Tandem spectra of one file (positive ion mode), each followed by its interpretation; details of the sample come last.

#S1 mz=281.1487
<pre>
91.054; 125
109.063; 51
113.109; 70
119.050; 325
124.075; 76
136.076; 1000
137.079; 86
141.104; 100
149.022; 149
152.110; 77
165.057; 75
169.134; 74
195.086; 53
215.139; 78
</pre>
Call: C14H21N2O4+; most likely C14H20N2O4 as [M+H]+. No structure assigned. It comes off at 0.6 min.
Peak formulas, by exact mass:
91.054: C7H7+ (C7H14N2O4 lost)
119.050: C8H7O+ (C6H14N2O3 lost)
124.075: C7H10NO+ (C7H11NO3 lost)
136.076: C8H10NO+ (C6H11NO3 lost)
169.134: C9H17N2O+ (C5H4O3 lost)
215.139: C10H19N2O3+ (C4H2O lost)

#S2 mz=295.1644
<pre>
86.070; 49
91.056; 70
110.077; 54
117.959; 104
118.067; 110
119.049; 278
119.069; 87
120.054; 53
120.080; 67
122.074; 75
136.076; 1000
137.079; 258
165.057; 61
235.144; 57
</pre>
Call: C15H23N2O4+; most likely C15H22N2O4 as [M+H]+. No structure assigned. Likely class: Carboxylic acids and derivatives. It comes off at 1.7 min.
Peak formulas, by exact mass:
119.049: C8H7O+ (C7H16N2O3 lost)
120.080: C8H10N+ (C7H13NO4 lost)
136.076: C8H10NO+ (C7H13NO3 lost)
235.144: C13H19N2O2+ (C2H4O2 lost)

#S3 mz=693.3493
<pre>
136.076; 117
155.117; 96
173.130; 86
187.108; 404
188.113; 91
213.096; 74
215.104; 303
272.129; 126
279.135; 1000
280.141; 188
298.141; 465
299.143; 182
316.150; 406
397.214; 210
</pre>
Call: C32H49N6O11+; most likely C32H48N6O11 as [M+H]+. No structure assigned. Likely class: Polypeptides. It comes off at 3.9 min.
Peak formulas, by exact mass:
136.076: C8H10NO+
187.108: C8H15N2O3+
272.129: C16H18NO3+
298.141: C13H20N3O5+
316.150: C13H22N3O6+
397.214: C23H29N2O4+
Ranked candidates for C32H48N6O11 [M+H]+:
CC(C)C(NC(=O)C(N)CC(=O)O)C(=O)NC(C(=O)NC(C(=O)N1CCCC1C(=O)NC(Cc1ccc(O)cc1)C(=O)O)C(C)C)C(C)O (in silico): 0.20
something else: 0.80

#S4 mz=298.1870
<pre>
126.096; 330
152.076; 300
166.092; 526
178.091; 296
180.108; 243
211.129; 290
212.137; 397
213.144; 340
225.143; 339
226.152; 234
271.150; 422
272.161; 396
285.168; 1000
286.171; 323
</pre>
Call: No confident match or formula. It comes off at 5.4 min.

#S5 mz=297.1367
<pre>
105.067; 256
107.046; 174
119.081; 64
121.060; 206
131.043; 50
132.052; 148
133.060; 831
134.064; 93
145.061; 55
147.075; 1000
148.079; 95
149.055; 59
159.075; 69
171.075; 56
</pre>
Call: Not annotated. It comes off at 5.9 min.

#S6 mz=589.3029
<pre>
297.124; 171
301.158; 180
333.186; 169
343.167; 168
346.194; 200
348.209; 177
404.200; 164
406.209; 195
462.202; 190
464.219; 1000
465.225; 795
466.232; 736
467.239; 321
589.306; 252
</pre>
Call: C33H41N4O6+; most likely C33H40N4O6 as [M+H]+. No structure assigned. Likely class: Tetrapyrroles and derivatives. It comes off at 6.0 min.
Peak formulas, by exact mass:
297.124: C17H17N2O3+
333.186: C23H25O2+
343.167: C19H23N2O4+
348.209: C22H26N3O+
404.200: C24H26N3O3+ (C9H15NO3 lost)
406.209: C21H30N2O6+•
462.202: C26H28N3O5+ (C7H13NO lost)
464.219: C26H30N3O5+ (C7H11NO lost)
465.225: C28H33O6+ (C5H8N4 lost)
466.232: C26H32N3O5+ (C7H9NO lost)
589.306: precursor
Ranked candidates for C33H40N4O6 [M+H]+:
CC=C1C(=CC2=NC(=Cc3[nH]c(CC4NC(=O)C(CC)=C4C)c(C)c3CCC(=O)O)C(CCC(=O)O)=C2C)NC(=O)C1C (in silico): 0.11
something else: 0.89

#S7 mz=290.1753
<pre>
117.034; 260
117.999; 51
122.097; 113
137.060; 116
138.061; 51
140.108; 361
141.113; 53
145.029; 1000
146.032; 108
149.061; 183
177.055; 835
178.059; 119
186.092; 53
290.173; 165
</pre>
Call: Composition C17H24NO3+; not identified further. It comes off at 7.2 min.
Peak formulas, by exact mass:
117.034: C8H5O+ (C9H19NO2 lost)
122.097: C8H12N+ (C9H12O3 lost)
137.060: C8H9O2+ (C9H15NO lost)
140.108: C8H14NO+ (C9H10O2 lost)
145.029: C9H5O2+ (C8H19NO lost)
149.061: C9H9O2+ (C8H15NO lost)
177.055: C10H9O3+ (C7H15N lost)
186.092: C12H12NO+ (C5H12O2 lost)
290.173: precursor

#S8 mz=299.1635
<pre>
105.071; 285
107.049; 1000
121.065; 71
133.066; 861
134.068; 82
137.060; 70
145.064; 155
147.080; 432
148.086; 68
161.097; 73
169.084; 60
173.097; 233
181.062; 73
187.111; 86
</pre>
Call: Composition C19H23O3+; not identified further. It comes off at 7.3 min.
Peak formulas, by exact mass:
105.071: C8H9+ (C11H14O3 lost)
107.049: C7H7O+ (C12H16O2 lost)
121.065: C8H9O+ (C11H14O2 lost)
133.066: C9H9O+ (C10H14O2 lost)
137.060: C8H9O2+ (C11H14O lost)
147.080: C10H11O+ (C9H12O2 lost)
161.097: C11H13O+ (C8H10O2 lost)
173.097: C12H13O+ (C7H10O2 lost)

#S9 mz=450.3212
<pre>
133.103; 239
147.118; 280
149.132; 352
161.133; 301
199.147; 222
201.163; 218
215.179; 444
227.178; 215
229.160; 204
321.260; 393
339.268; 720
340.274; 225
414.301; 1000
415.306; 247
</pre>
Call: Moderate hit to glycodeoxycholic acid, CC(CCC(=O)NCC(=O)O)C1CCC2C3CCC4CC(O)CCC4(C)C3CC(O)C12C; C26H43NO5 as [M+H]+. The formula is firmer than the structure. It comes off at 7.4 min.
Peak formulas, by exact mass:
147.118: C11H15+
149.132: C11H17+
161.133: C12H17+
201.163: C15H21+
215.179: C16H23+
229.160: C16H21O+
321.260: C24H33+ (C2H11NO5 lost)
339.268: C24H35O+ (C2H9NO4 lost)
414.301: C26H40NO3+ (2 H2O lost)

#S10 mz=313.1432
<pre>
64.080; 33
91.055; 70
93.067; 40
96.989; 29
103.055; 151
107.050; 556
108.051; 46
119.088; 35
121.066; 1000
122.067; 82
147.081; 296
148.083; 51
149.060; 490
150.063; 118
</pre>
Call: C19H21O4+; most likely C19H20O4 as [M+H]+. No structure assigned. Likely class: Diarylheptanoids. It comes off at 7.5 min.
Peak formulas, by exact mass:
91.055: C7H7+
103.055: C8H7+
107.050: C7H7O+
121.066: C8H9O+ (C11H12O3 lost)
147.081: C10H11O+ (C9H10O3 lost)
149.060: C9H9O2+ (C10H12O2 lost)
Ranked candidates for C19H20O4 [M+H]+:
O=C(CCc1cccc(O)c1)CC(=O)CCc1cccc(O)c1 (in silico): 0.16
something else: 0.84

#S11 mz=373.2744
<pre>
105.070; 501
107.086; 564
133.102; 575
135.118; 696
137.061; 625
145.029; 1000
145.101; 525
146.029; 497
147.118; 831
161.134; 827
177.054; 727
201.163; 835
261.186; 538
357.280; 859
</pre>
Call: Composition C24H37O3+; not identified further. Likely class: Steroids and steroid derivatives. It comes off at 7.6 min.
Peak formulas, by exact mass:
105.070: C8H9+
107.086: C8H11+
133.102: C10H13+
135.118: C10H15+
137.061: C8H9O2+
145.029: C9H5O2+
145.101: C11H13+
147.118: C11H15+
161.134: C12H17+
201.163: C15H21+ (C9H16O3 lost)
261.186: C17H25O2+ (C7H12O lost)

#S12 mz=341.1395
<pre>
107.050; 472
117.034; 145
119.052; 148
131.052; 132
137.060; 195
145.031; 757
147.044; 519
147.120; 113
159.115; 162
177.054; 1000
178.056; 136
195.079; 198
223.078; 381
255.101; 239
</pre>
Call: C20H21O5+; most likely C20H20O5 as [M+H]+. No structure assigned. It comes off at 7.7 min.
Peak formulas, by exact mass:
107.050: C7H7O+
117.034: C8H5O+
137.060: C8H9O2+
147.044: C9H7O2+ (C11H14O3 lost)
177.054: C10H9O3+ (C10H12O2 lost)
223.078: C15H11O2+ (C5H10O3 lost)
255.101: C16H15O3+ (C4H6O2 lost)
Ranked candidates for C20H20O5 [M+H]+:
COc1cc(C=CC(=O)CC(=O)CCc2ccc(O)cc2)ccc1O: 0.23
COc1cc(O)ccc1C=CC(=O)CC(=O)CCc1ccc(O)cc1: 0.04
C=CCc1ccc(OC(=O)C=Cc2ccc(O)c(OC)c2)c(OC)c1: 0.03
something else: 0.70

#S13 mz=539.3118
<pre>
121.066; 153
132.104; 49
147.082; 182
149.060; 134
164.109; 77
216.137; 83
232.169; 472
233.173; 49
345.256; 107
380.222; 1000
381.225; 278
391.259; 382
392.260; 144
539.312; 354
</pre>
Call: C31H43N2O6+; most likely C31H42N2O6 as [M+H]+. No structure assigned. Likely class: Carboxylic acids and derivatives. It comes off at 7.8 min.
Peak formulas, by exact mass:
121.066: C8H9O+
147.082: C10H11O+
149.060: C9H9O2+
232.169: C15H22NO+
380.222: C24H30NO3+ (C7H13NO3 lost)
391.259: C22H35N2O4+ (C9H8O2 lost)
539.312: precursor

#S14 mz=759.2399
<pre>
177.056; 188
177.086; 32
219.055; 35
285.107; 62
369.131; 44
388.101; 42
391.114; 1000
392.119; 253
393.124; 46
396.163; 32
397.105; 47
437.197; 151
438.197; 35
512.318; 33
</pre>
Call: Composition C42H40NaO12+; not identified further. Likely class: Diarylheptanoids. It comes off at 8.3 min.
Peak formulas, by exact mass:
177.056: C10H9O3+
369.131: C19H22NaO6+

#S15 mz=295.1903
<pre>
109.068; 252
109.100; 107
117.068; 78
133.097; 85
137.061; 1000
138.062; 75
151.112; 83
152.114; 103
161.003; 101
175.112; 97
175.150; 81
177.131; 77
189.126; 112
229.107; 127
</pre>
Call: Composition C17H27O4+; not identified further. It comes off at 8.5 min.
Peak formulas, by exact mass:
137.061: C8H9O2+ (C9H18O2 lost)
151.112: C10H15O+ (C7H12O3 lost)
175.112: C12H15O+ (C5H12O3 lost)
175.150: C13H19+ (C4H8O4 lost)

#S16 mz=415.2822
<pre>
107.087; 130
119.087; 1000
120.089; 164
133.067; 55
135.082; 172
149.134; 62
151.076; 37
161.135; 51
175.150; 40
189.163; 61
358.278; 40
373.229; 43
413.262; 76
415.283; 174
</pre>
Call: Composition C24H40NaO4+; not identified further. It comes off at 8.7 min.
Peak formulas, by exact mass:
119.087: C9H11+
135.082: C9H11O+
149.134: C11H17+
189.163: C14H21+
415.283: precursor
Ranked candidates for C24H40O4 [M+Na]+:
Deoxycholic acid, CC(CCC(=O)O)C1CCC2C3CCC4CC(O)CCC4(C)C3CC(O)C12C: 0.38
ChenoDeoxyCholic acid, CC(CCC(=O)O)C1CCC2C3C(O)CC4CC(O)CCC4(C)C3CCC12C: 0.10
something else: 0.52

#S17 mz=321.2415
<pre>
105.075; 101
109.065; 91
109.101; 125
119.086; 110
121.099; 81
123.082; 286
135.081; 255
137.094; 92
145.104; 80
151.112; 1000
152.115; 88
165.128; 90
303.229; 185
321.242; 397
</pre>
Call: Composition C20H33O3+; not identified further. It comes off at 9.6 min.
Peak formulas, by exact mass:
109.065: C7H9O+
109.101: C8H13+
119.086: C9H11+
123.082: C8H11O+ (C12H22O2 lost)
135.081: C9H11O+ (C11H22O2 lost)
151.112: C10H15O+ (C10H18O2 lost)
165.128: C11H17O+ (C9H16O2 lost)
321.242: precursor

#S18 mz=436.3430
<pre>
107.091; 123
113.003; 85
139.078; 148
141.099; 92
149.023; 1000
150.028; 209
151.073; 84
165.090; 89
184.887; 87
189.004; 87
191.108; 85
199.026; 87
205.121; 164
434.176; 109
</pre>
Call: Composition C26H46NO4+; not identified further. Likely class: Benzene and substituted derivatives. It comes off at 13.5 min.
Peak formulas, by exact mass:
149.023: C8H5O3+
191.108: C12H15O2+
Ranked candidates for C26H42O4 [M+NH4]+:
Dinonyl phthalate, CCCCCCCCCOC(=O)c1ccccc1C(=O)OCCCCCCCCC: 0.15
Octyl decyl phthalate, CCCCCCCCCCOC(=O)c1ccccc1C(=O)OCCCCCCCC: 0.08
2-octadecoxycarbonylbenzoic acid, CCCCCCCCCCCCCCCCCCOC(=O)c1ccccc1C(=O)O: 0.07
bis(2-ethylheptyl) benzene-1,2-dicarboxylate, CCCCCC(CC)COC(=O)c1ccccc1C(=O)OCC(CC)CCCCC: 0.06
2-O-(8-methylnonyl) 1-O-octyl benzene-1,2-dicarboxylate, CCCCCCCCOC(=O)c1ccccc1C(=O)OCCCCCCCC(C)C: 0.04
something else: 0.60

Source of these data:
Sample origin: Homo sapiens
Acquired on: maXis
Study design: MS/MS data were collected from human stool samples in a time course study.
Material: stool
Method: maXis instrument, MS/MS
Study: Human Stool Study from Human Stool
